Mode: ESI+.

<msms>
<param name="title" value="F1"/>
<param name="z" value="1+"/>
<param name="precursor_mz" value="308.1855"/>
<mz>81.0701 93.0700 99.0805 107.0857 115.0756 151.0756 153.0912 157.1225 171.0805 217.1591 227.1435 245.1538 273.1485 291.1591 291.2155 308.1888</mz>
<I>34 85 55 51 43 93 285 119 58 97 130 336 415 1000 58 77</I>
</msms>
Ion C17H26NO4+, likely [M+NH4]+ of C17H22O4; structure open. (p = 0.98). Observed at 7.4 min.
Fragment ions: m/z 93.0700 C7H9+; m/z 99.0805 C6H11O+; m/z 107.0857 C8H11+; m/z 115.0756 C6H11O2+; m/z 151.0756 C9H11O2+; m/z 153.0912 C9H13O2+; m/z 157.1225 C9H17O2+; m/z 217.1591 C15H21O+ loss of C2H5NO3; m/z 227.1435 C16H19O+ loss of CH7NO3; m/z 245.1538 C16H21O2+ loss of CH5NO2; m/z 273.1485 C17H21O3+ loss of H2O + NH3; m/z 291.1591 C17H23O4+ loss of NH3; m/z 308.1888 C17H26NO4+ (precursor)

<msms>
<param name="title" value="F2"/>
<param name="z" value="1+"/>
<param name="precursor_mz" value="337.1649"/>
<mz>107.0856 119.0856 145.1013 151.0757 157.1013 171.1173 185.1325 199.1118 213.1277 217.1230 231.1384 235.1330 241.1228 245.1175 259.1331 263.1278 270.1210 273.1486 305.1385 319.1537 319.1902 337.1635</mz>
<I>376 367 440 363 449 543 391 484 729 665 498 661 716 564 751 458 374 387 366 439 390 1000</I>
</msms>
The ion is C18H25O6+. (p = 1.00). Observed at 7.7 min.
Fragment ions: m/z 107.0856 C8H11+; m/z 119.0856 C9H11+; m/z 145.1013 C11H13+; m/z 151.0757 C9H11O2+; m/z 157.1013 C12H13+; m/z 171.1173 C13H15+; m/z 185.1325 C14H17+; m/z 199.1118 C14H15O+; m/z 213.1277 C15H17O+; m/z 217.1230 C14H17O2+; m/z 231.1384 C15H19O2+; m/z 235.1330 C14H19O3+; m/z 241.1228 C16H17O2+ loss of C2H8O4; m/z 245.1175 C15H17O3+ loss of C3H8O3; m/z 259.1331 C16H19O3+ loss of C2H6O3; m/z 263.1278 C15H19O4+ loss of C3H6O2; m/z 273.1486 C17H21O3+ loss of CH2O2 + H2O; m/z 305.1385 C17H21O5+ loss of CH4O; m/z 319.1537 C18H23O5+ loss of H2O; m/z 337.1635 C18H25O6+ (precursor)

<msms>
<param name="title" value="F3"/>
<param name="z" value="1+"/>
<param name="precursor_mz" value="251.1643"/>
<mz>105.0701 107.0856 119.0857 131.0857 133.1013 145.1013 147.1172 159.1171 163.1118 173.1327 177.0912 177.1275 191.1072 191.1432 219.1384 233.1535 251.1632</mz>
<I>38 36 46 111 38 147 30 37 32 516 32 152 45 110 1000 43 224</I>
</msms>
Ion C15H23O3+, likely [M+H]+ of C15H22O3; structure open. (p = 0.92). Observed at 7.4 min.
Fragment ions: m/z 119.0857 C9H11+; m/z 131.0857 C10H11+; m/z 145.1013 C11H13+; m/z 173.1327 C13H17+ loss of C2H6O3; m/z 177.1275 C12H17O+ loss of C3H6O2; m/z 191.1072 C12H15O2+ loss of C3H8O; m/z 191.1432 C13H19O+ loss of C2H4O2; m/z 219.1384 C14H19O2+ loss of CH4O; m/z 233.1535 C15H21O2+ loss of H2O; m/z 251.1632 C15H23O3+ (precursor)

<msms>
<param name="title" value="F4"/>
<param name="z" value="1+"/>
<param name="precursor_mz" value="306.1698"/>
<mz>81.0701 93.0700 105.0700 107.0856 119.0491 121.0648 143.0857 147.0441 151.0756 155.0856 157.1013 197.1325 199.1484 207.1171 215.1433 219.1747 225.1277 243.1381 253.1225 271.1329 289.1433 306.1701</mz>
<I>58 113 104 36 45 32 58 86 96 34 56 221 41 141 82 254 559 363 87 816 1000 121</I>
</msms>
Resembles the [M+NH4]+ spectrum of 11a-Hydroxy-4,4,9-trimethyl-9-vinyl-1,2,3,4,9,10,11,11a-octahydrodibenzo[c,e]oxepine-5,7-dione (C=CC1(C)C=C2C(=O)OC(=O)C3=C(CCCC3(C)C)C2(O)CC1, m/z 334.2013); the precursor differs by -C2H4. So [M+NH4]+ of C17H20O4. Treat the relationship as a lead only. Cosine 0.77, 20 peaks. Observed at 7.3 min.
Fragment ions: m/z 93.0700 C7H9+; m/z 105.0700 C8H9+; m/z 107.0856 C8H11+; m/z 143.0857 C11H11+; m/z 155.0856 C12H11+; m/z 157.1013 C12H13+; m/z 197.1325 C15H17+; m/z 207.1171 C16H15+ loss of CH9NO4; m/z 225.1277 C16H17O+ loss of CH7NO3; m/z 243.1381 C16H19O2+ loss of CH5NO2; m/z 253.1225 C17H17O2+ loss of 2 H2O + NH3; m/z 271.1329 C17H19O3+ loss of H2O + NH3; m/z 289.1433 C17H21O4+ loss of NH3; m/z 306.1701 C17H24NO4+ (precursor)

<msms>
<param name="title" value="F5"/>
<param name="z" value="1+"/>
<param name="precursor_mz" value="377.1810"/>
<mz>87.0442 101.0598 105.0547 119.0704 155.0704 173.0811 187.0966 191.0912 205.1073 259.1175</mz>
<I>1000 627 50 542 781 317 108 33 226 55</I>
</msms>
Ion C17H29O9+, likely [M+H]+ of C17H28O9; structure open. Class: Carboxylic acids and derivatives. (p = 0.99). Observed at 7.5 min.
Fragment ions: m/z 87.0442 C4H7O2+; m/z 101.0598 C5H9O2+; m/z 105.0547 C4H9O3+; m/z 119.0704 C5H11O3+; m/z 155.0704 C8H11O3+; m/z 173.0811 C8H13O4+; m/z 187.0966 C9H15O4+; m/z 205.1073 C9H17O5+; m/z 259.1175 C12H19O6+

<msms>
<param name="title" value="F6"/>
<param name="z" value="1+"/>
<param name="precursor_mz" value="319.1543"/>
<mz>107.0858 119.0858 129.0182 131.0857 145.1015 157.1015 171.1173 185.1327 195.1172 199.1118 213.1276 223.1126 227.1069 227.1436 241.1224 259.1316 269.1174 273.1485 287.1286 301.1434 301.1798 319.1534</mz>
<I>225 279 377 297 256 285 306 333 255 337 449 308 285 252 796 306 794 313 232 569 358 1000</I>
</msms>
The ion is C18H23O5+. (p = 1.00). Observed at 7.7 min.
Fragment ions: m/z 107.0858 C8H11+; m/z 119.0858 C9H11+; m/z 129.0182 C5H5O4+; m/z 131.0857 C10H11+; m/z 145.1015 C11H13+; m/z 157.1015 C12H13+; m/z 171.1173 C13H15+; m/z 185.1327 C14H17+; m/z 195.1172 C15H15+; m/z 199.1118 C14H15O+; m/z 213.1276 C15H17O+; m/z 223.1126 C16H15O+ loss of C2H8O4; m/z 227.1069 C15H15O2+ loss of C3H8O3; m/z 227.1436 C16H19O+ loss of C2H4O4; m/z 241.1224 C16H17O2+ loss of C2H6O3; m/z 269.1174 C17H17O3+ loss of CH6O2; m/z 273.1485 C17H21O3+ loss of CH2O2; m/z 287.1286 C17H19O4+ loss of CH4O; m/z 301.1434 C18H21O4+ loss of H2O; m/z 319.1534 C18H23O5+ (precursor)

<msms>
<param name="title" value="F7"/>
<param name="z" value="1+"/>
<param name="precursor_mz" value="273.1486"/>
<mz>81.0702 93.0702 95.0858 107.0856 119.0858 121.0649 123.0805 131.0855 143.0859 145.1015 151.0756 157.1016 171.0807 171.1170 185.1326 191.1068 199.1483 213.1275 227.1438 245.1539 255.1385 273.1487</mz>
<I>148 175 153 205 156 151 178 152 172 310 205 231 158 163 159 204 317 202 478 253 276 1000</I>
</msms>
The ion is C17H21O3+. (p = 1.00). Observed at 7.6 min.
Fragment ions: m/z 81.0702 C6H9+; m/z 93.0702 C7H9+; m/z 95.0858 C7H11+; m/z 107.0856 C8H11+; m/z 119.0858 C9H11+; m/z 121.0649 C8H9O+; m/z 123.0805 C8H11O+; m/z 131.0855 C10H11+; m/z 143.0859 C11H11+; m/z 145.1015 C11H13+; m/z 151.0756 C9H11O2+; m/z 157.1016 C12H13+; m/z 171.0807 C12H11O+; m/z 171.1170 C13H15+; m/z 185.1326 C14H17+ loss of C3H4O3; m/z 191.1068 C12H15O2+ loss of C5H6O; m/z 199.1483 C15H19+ loss of C2H2O3; m/z 213.1275 C15H17O+ loss of C2H4O2; m/z 227.1438 C16H19O+ loss of CH2O2; m/z 245.1539 C16H21O2+ loss of CO; m/z 255.1385 C17H19O2+ loss of H2O; m/z 273.1487 C17H21O3+ (precursor)

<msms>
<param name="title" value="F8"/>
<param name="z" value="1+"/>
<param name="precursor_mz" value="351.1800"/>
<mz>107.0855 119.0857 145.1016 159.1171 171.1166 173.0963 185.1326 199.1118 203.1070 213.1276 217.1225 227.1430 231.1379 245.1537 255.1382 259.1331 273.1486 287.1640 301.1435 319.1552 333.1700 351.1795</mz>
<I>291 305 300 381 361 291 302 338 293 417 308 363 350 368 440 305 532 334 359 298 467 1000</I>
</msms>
The ion is C19H27O6+. (p = 1.00). Observed at 7.4 min.
Fragment ions: m/z 107.0855 C8H11+; m/z 119.0857 C9H11+; m/z 145.1016 C11H13+; m/z 159.1171 C12H15+; m/z 171.1166 C13H15+; m/z 173.0963 C12H13O+; m/z 185.1326 C14H17+; m/z 199.1118 C14H15O+; m/z 203.1070 C13H15O2+; m/z 213.1276 C15H17O+; m/z 217.1225 C14H17O2+; m/z 227.1430 C16H19O+; m/z 231.1379 C15H19O2+; m/z 245.1537 C16H21O2+; m/z 255.1382 C17H19O2+ loss of C2H8O4; m/z 259.1331 C16H19O3+ loss of C3H8O3; m/z 273.1486 C17H21O3+ loss of C2H6O3; m/z 287.1640 C18H23O3+ loss of CH2O2 + H2O; m/z 301.1435 C18H21O4+ loss of CH6O2; m/z 319.1552 C18H23O5+ loss of CH4O; m/z 333.1700 C19H25O5+ loss of H2O; m/z 351.1795 C19H27O6+ (precursor)

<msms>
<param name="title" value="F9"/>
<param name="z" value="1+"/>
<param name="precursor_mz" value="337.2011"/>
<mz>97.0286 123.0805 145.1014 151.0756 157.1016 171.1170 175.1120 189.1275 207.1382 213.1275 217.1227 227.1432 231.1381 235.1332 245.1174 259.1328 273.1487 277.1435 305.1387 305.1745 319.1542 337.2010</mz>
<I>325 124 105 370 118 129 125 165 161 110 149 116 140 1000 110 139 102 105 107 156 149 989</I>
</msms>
The ion is C19H29O5+. (p = 1.00). Observed at 7.5 min.
Fragment ions: m/z 97.0286 C5H5O2+; m/z 123.0805 C8H11O+; m/z 145.1014 C11H13+; m/z 151.0756 C9H11O2+; m/z 157.1016 C12H13+; m/z 171.1170 C13H15+; m/z 175.1120 C12H15O+; m/z 189.1275 C13H17O+; m/z 207.1382 C13H19O2+; m/z 217.1227 C14H17O2+; m/z 227.1432 C16H19O+; m/z 231.1381 C15H19O2+; m/z 235.1332 C14H19O3+; m/z 259.1328 C16H19O3+ loss of C3H10O2; m/z 273.1487 C17H21O3+ loss of C2H8O2; m/z 277.1435 C16H21O4+ loss of C3H8O; m/z 305.1745 C18H25O4+ loss of CH4O; m/z 337.2010 C19H29O5+ (precursor)

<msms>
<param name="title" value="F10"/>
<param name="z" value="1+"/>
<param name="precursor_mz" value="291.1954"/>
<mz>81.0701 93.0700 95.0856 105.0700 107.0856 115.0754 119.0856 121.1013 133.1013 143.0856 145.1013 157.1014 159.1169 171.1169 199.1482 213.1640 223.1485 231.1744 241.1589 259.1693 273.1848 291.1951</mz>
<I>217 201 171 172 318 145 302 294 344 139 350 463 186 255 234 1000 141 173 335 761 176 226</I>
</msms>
The ion is C18H27O3+. (p = 1.00). Observed at 7.5 min.
Fragment ions: m/z 81.0701 C6H9+; m/z 93.0700 C7H9+; m/z 95.0856 C7H11+; m/z 105.0700 C8H9+; m/z 107.0856 C8H11+; m/z 115.0754 C6H11O2+; m/z 119.0856 C9H11+; m/z 121.1013 C9H13+; m/z 133.1013 C10H13+; m/z 143.0856 C11H11+; m/z 145.1013 C11H13+; m/z 157.1014 C12H13+; m/z 159.1169 C12H15+; m/z 171.1169 C13H15+; m/z 199.1482 C15H19+ loss of C3H8O3; m/z 213.1640 C16H21+ loss of C2H6O3; m/z 223.1485 C17H19+ loss of CH8O3; m/z 231.1744 C16H23O+ loss of C2H4O2; m/z 241.1589 C17H21O+ loss of CH6O2; m/z 259.1693 C17H23O2+ loss of CH4O; m/z 273.1848 C18H25O2+ loss of H2O; m/z 291.1951 C18H27O3+ (precursor)

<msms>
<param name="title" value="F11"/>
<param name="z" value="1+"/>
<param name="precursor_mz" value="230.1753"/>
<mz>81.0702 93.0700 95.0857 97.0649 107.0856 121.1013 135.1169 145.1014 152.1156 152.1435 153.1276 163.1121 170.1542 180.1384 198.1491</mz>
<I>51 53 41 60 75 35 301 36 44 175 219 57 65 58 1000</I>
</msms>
Ion C12H24NO3+, likely [M+H]+ of C12H23NO3; structure open. Class: Fatty Acyls. (p = 1.00). Observed at 7.4 min.
Fragment ions: m/z 81.0702 C6H9+; m/z 93.0700 C7H9+; m/z 95.0857 C7H11+; m/z 97.0649 C6H9O+; m/z 107.0856 C8H11+; m/z 135.1169 C10H15+ loss of C2H9NO3; m/z 152.1435 C10H18N+ loss of C2H6O3; m/z 153.1276 C10H17O+ loss of C2H7NO2; m/z 163.1121 C11H15O+ loss of CH9NO2; m/z 170.1542 C10H20NO+ loss of C2H4O2; m/z 180.1384 C11H18NO+ loss of CH6O2; m/z 198.1491 C11H20NO2+ loss of CH4O

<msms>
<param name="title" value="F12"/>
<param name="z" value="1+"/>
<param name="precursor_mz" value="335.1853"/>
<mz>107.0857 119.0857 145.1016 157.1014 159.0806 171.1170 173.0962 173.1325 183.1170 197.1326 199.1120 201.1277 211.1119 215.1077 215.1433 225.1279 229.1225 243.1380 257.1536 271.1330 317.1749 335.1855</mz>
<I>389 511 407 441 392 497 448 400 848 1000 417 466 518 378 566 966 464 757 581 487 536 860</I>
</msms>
The ion is C19H27O5+. (p = 1.00). Observed at 7.3 min.
Fragment ions: m/z 107.0857 C8H11+; m/z 119.0857 C9H11+; m/z 145.1016 C11H13+; m/z 157.1014 C12H13+; m/z 159.0806 C11H11O+; m/z 171.1170 C13H15+; m/z 173.0962 C12H13O+; m/z 173.1325 C13H17+; m/z 183.1170 C14H15+; m/z 197.1326 C15H17+; m/z 199.1120 C14H15O+; m/z 201.1277 C14H17O+; m/z 215.1077 C14H15O2+; m/z 215.1433 C15H19O+; m/z 225.1279 C16H17O+; m/z 229.1225 C15H17O2+; m/z 243.1380 C16H19O2+ loss of C3H8O3; m/z 257.1536 C17H21O2+ loss of C2H6O3; m/z 271.1330 C17H19O3+ loss of C2H8O2; m/z 317.1749 C19H25O4+ loss of H2O; m/z 335.1855 C19H27O5+ (precursor)

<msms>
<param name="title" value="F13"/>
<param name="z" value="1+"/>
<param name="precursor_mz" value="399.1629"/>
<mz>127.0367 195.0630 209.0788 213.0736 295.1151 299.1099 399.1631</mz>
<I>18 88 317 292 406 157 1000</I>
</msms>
Ion C17H28NaO9+, likely [M+Na]+ of C17H28O9; structure open. Class: Carboxylic acids and derivatives. (p = 0.99). Observed at 7.5 min.
Chance of each structure for C17H28O9 [M+Na]+: 20% COC(=O)CC(C)OC(=O)CC(C)OC(=O)CC(C)OC(=O)CC(C)O (in silico); 80% other
Fragment ions: m/z 127.0367 C4H8NaO3+; m/z 195.0630 C8H12NaO4+; m/z 209.0788 C9H14NaO4+; m/z 213.0736 C8H14NaO5+; m/z 295.1151 C13H20NaO6+; m/z 299.1099 C12H20NaO7+; m/z 399.1631 C17H28NaO9+ (precursor)

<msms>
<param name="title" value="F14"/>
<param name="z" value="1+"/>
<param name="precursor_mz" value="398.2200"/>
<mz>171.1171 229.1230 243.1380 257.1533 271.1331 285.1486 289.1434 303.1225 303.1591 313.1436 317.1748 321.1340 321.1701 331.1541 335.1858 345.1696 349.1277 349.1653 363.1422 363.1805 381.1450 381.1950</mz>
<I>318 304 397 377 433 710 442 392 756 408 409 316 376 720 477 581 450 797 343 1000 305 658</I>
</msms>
Ion C20H32NO7+, likely [M+NH4]+ of C20H28O7; structure open. (p = 0.97). Observed at 7.5 min.
Fragment ions: m/z 171.1171 C13H15+; m/z 257.1533 C17H21O2+; m/z 271.1331 C17H19O3+; m/z 285.1486 C18H21O3+; m/z 289.1434 C17H21O4+; m/z 303.1225 C17H19O5+ loss of C3H13NO2; m/z 303.1591 C18H23O4+ loss of C2H9NO3; m/z 313.1436 C19H21O4+ loss of CH11NO3; m/z 317.1748 C19H25O4+ loss of CH7NO3; m/z 321.1340 C17H21O6+ loss of C3H11NO; m/z 321.1701 C18H25O5+ loss of C2H7NO2; m/z 331.1541 C19H23O5+ loss of CH9NO2; m/z 335.1858 C19H27O5+ loss of CH5NO2; m/z 345.1696 C20H25O5+ loss of 2 H2O + NH3; m/z 349.1653 C19H25O6+ loss of CH7NO; m/z 363.1805 C20H27O6+ loss of H2O + NH3

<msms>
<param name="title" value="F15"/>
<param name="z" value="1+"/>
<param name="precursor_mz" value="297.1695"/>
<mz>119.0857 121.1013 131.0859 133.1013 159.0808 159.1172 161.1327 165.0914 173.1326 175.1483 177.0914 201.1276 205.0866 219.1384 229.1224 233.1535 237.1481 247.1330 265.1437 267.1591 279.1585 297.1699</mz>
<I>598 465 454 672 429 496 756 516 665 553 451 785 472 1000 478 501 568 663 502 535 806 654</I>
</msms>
The ion is C16H25O5+. (p = 1.00). Observed at 7.5 min.
Fragment ions: m/z 119.0857 C9H11+; m/z 121.1013 C9H13+; m/z 131.0859 C10H11+; m/z 133.1013 C10H13+; m/z 159.0808 C11H11O+; m/z 159.1172 C12H15+; m/z 161.1327 C12H17+; m/z 165.0914 C10H13O2+; m/z 173.1326 C13H17+; m/z 175.1483 C13H19+; m/z 177.0914 C11H13O2+; m/z 201.1276 C14H17O+ loss of C2H8O4; m/z 219.1384 C14H19O2+ loss of C2H6O3; m/z 229.1224 C15H17O2+ loss of CH8O3; m/z 233.1535 C15H21O2+ loss of CH2O2 + H2O; m/z 237.1481 C14H21O3+ loss of C2H4O2; m/z 247.1330 C15H19O3+ loss of CH6O2; m/z 265.1437 C15H21O4+ loss of CH4O; m/z 267.1591 C15H23O4+ loss of CH2O; m/z 279.1585 C16H23O4+ loss of H2O; m/z 297.1699 C16H25O5+ (precursor)

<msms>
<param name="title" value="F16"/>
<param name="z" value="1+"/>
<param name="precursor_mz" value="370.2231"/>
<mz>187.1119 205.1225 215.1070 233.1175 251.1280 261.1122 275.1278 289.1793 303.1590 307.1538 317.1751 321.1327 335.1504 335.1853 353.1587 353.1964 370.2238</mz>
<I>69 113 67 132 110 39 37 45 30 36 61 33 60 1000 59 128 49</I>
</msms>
Ion C19H32NO6+, likely [M+NH4]+ of C19H28O6; structure open. (p = 0.98). Observed at 7.4 min.
Fragment ions: m/z 187.1119 C13H15O+; m/z 205.1225 C13H17O2+; m/z 251.1280 C14H19O4+; m/z 289.1793 C18H25O3+ loss of CH7NO3; m/z 317.1751 C19H25O4+ loss of 2 H2O + NH3; m/z 335.1853 C19H27O5+ loss of H2O + NH3; m/z 353.1964 C19H29O6+ loss of NH3; m/z 370.2238 C19H32NO6+ (precursor)

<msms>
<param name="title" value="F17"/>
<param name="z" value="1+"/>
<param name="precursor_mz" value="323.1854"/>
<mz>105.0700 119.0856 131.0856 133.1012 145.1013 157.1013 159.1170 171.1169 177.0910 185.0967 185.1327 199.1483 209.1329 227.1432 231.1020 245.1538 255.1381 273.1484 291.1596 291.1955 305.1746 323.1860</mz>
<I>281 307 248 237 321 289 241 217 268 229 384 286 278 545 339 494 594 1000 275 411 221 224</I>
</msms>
The ion is C18H27O5+. (p = 1.00). Observed at 7.4 min.
Fragment ions: m/z 105.0700 C8H9+; m/z 119.0856 C9H11+; m/z 131.0856 C10H11+; m/z 133.1012 C10H13+; m/z 145.1013 C11H13+; m/z 157.1013 C12H13+; m/z 159.1170 C12H15+; m/z 171.1169 C13H15+; m/z 177.0910 C11H13O2+; m/z 185.1327 C14H17+; m/z 199.1483 C15H19+; m/z 209.1329 C16H17+; m/z 227.1432 C16H19O+ loss of C2H8O4; m/z 245.1538 C16H21O2+ loss of C2H6O3; m/z 255.1381 C17H19O2+ loss of CH8O3; m/z 273.1484 C17H21O3+ loss of CH6O2; m/z 291.1596 C17H23O4+ loss of CH4O; m/z 305.1746 C18H25O4+ loss of H2O; m/z 323.1860 C18H27O5+ (precursor)

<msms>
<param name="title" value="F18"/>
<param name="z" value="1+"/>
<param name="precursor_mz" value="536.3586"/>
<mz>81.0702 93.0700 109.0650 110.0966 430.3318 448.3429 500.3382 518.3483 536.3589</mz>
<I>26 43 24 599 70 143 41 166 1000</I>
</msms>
The ion is C30H50NO7+. (p = 0.99). Observed at 7.4 min.
Fragment ions: m/z 81.0702 C6H9+; m/z 93.0700 C7H9+; m/z 109.0650 C7H9O+; m/z 110.0966 C7H12N+; m/z 430.3318 C27H44NO3+; m/z 448.3429 C27H46NO4+ loss of C3H4O3; m/z 500.3382 C30H46NO5+ loss of 2 H2O; m/z 518.3483 C30H48NO6+ loss of H2O; m/z 536.3589 C30H50NO7+ (precursor)

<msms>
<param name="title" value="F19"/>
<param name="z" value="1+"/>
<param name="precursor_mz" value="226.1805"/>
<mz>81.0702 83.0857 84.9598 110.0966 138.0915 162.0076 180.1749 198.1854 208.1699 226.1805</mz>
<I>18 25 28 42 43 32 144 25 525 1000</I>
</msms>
Ion C13H24NO2+, likely [M+H]+ of C13H23NO2; structure open. (p = 0.87). Observed at 7.4 min.
Fragment ions: m/z 83.0857 C6H11+; m/z 110.0966 C7H12N+; m/z 138.0915 C8H12NO+ loss of C5H12O; m/z 180.1749 C12H22N+ loss of CH2O2; m/z 198.1854 C12H24NO+ loss of CO; m/z 208.1699 C13H22NO+ loss of H2O; m/z 226.1805 C13H24NO2+ (precursor)

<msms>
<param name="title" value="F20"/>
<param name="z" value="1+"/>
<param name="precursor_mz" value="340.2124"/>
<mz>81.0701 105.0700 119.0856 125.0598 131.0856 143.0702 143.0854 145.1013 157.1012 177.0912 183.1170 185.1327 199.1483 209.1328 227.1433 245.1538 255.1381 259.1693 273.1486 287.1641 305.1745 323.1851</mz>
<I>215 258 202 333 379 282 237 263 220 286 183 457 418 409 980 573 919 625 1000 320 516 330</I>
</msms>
The ion is C18H30NO5+. (p = 1.00). Observed at 7.7 min.
Fragment ions: m/z 81.0701 C6H9+; m/z 105.0700 C8H9+; m/z 119.0856 C9H11+; m/z 125.0598 C7H9O2+; m/z 131.0856 C10H11+; m/z 143.0702 C7H11O3+; m/z 143.0854 C11H11+; m/z 145.1013 C11H13+; m/z 157.1012 C12H13+; m/z 177.0912 C11H13O2+; m/z 183.1170 C14H15+; m/z 185.1327 C14H17+; m/z 199.1483 C15H19+; m/z 209.1328 C16H17+; m/z 227.1433 C16H19O+; m/z 245.1538 C16H21O2+ loss of C2H9NO3; m/z 255.1381 C17H19O2+ loss of CH11NO3; m/z 259.1693 C17H23O2+ loss of CH7NO3; m/z 273.1486 C17H21O3+ loss of CH9NO2; m/z 287.1641 C18H23O3+ loss of 2 H2O + NH3; m/z 305.1745 C18H25O4+ loss of H2O + NH3; m/z 323.1851 C18H27O5+ loss of NH3

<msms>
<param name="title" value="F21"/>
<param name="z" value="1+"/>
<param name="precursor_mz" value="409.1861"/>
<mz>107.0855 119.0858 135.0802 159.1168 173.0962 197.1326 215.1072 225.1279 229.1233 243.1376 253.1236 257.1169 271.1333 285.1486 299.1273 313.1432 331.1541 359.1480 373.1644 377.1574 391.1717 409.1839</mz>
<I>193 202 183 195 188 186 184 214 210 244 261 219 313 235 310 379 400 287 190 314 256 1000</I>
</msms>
The ion is C21H29O8+. Class: Prenol lipids. (p = 1.00). Observed at 7.4 min.
Fragment ions: m/z 107.0855 C8H11+; m/z 119.0858 C9H11+; m/z 135.0802 C9H11O+; m/z 159.1168 C12H15+; m/z 173.0962 C12H13O+; m/z 197.1326 C15H17+; m/z 215.1072 C14H15O2+; m/z 225.1279 C16H17O+; m/z 229.1233 C15H17O2+; m/z 243.1376 C16H19O2+; m/z 257.1169 C16H17O3+; m/z 271.1333 C17H19O3+; m/z 285.1486 C18H21O3+; m/z 299.1273 C18H19O4+; m/z 313.1432 C19H21O4+ loss of C2H8O4; m/z 331.1541 C19H23O5+ loss of C2H6O3; m/z 359.1480 C20H23O6+ loss of CH6O2; m/z 373.1644 C21H25O6+ loss of 2 H2O; m/z 409.1839 C21H29O8+ (precursor)

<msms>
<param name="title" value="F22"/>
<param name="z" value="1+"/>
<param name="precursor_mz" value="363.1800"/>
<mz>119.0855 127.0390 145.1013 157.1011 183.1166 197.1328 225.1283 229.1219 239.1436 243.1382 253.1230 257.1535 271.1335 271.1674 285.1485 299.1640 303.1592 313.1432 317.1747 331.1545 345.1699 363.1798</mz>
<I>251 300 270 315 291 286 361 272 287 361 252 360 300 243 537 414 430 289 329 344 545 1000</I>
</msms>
The ion is C20H27O6+. (p = 1.00). Observed at 7.5 min.
Fragment ions: m/z 119.0855 C9H11+; m/z 127.0390 C6H7O3+; m/z 145.1013 C11H13+; m/z 157.1011 C12H13+; m/z 183.1166 C14H15+; m/z 197.1328 C15H17+; m/z 225.1283 C16H17O+; m/z 229.1219 C15H17O2+; m/z 239.1436 C17H19O+; m/z 243.1382 C16H19O2+; m/z 253.1230 C17H17O2+; m/z 257.1535 C17H21O2+; m/z 271.1335 C17H19O3+ loss of C3H8O3; m/z 285.1485 C18H21O3+ loss of C2H6O3; m/z 299.1640 C19H23O3+ loss of CH2O2 + H2O; m/z 303.1592 C18H23O4+ loss of C2H4O2; m/z 313.1432 C19H21O4+ loss of CH6O2; m/z 317.1747 C19H25O4+ loss of CH2O2; m/z 331.1545 C19H23O5+ loss of CH4O; m/z 345.1699 C20H25O5+ loss of H2O; m/z 363.1798 C20H27O6+ (precursor)

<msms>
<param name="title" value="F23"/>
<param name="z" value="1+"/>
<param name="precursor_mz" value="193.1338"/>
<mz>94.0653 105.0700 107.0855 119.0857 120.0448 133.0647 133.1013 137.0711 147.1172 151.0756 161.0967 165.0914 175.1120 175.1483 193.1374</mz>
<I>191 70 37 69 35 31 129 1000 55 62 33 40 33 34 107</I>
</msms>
Ion C11H17N2O+, likely [M+H]+ of C11H16N2O; structure open. Class: Benzene and substituted derivatives. (p = 0.98). Observed at 7.6 min.
Fragment ions: m/z 94.0653 C6H8N+ loss of C5H9NO; m/z 105.0700 C8H9+ loss of C3H8N2O; m/z 119.0857 C9H11+ loss of C2H6N2O; m/z 133.1013 C10H13+ loss of CH4N2O; m/z 137.0711 C7H9N2O+ loss of C4H8

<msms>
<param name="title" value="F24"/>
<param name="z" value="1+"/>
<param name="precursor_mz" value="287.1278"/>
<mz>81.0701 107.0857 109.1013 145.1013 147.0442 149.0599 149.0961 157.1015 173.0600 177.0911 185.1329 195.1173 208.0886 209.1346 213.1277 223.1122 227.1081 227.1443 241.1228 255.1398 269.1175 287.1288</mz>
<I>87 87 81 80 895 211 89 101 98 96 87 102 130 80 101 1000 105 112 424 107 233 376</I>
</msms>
The ion is C17H19O4+. (p = 1.00). Observed at 7.5 min.
Fragment ions: m/z 81.0701 C6H9+; m/z 107.0857 C8H11+; m/z 109.1013 C8H13+; m/z 145.1013 C11H13+; m/z 147.0442 C9H7O2+; m/z 149.0599 C9H9O2+; m/z 149.0961 C10H13O+; m/z 157.1015 C12H13+; m/z 173.0600 C11H9O2+; m/z 177.0911 C11H13O2+; m/z 185.1329 C14H17+; m/z 195.1173 C15H15+ loss of C2H4O4; m/z 208.0886 C15H12O+•; m/z 213.1277 C15H17O+ loss of C2H2O3; m/z 223.1122 C16H15O+ loss of CH2O2 + H2O; m/z 241.1228 C16H17O2+ loss of CH2O2; m/z 269.1175 C17H17O3+ loss of H2O; m/z 287.1288 C17H19O4+ (precursor)

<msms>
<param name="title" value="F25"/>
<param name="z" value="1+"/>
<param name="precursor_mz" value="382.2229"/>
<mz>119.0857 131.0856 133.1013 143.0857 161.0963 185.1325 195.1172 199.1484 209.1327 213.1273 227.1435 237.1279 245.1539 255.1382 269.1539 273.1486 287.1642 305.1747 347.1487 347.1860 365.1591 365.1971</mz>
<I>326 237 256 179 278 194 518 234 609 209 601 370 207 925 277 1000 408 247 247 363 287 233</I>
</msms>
Ion C20H32NO6+, likely [M+NH4]+ of C20H28O6; structure open. (p = 0.98). Observed at 7.6 min.
Fragment ions: m/z 119.0857 C9H11+; m/z 131.0856 C10H11+; m/z 133.1013 C10H13+; m/z 143.0857 C11H11+; m/z 161.0963 C11H13O+; m/z 185.1325 C14H17+; m/z 195.1172 C15H15+; m/z 199.1484 C15H19+; m/z 209.1327 C16H17+; m/z 237.1279 C17H17O+; m/z 245.1539 C16H21O2+; m/z 255.1382 C17H19O2+; m/z 269.1539 C18H21O2+; m/z 273.1486 C17H21O3+; m/z 287.1642 C18H23O3+ loss of C2H9NO3; m/z 305.1747 C18H25O4+ loss of C2H7NO2; m/z 347.1860 C20H27O5+ loss of H2O + NH3; m/z 365.1971 C20H29O6+ loss of NH3

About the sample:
Source given for the study: environmental samples
Mass spectrometer: Q Exactive
Sample metadata: material: reef seawater dissolved organic matter (PPL extract); extract: solid-phase extraction (PPL); setting: coral reef, Moorea
Title: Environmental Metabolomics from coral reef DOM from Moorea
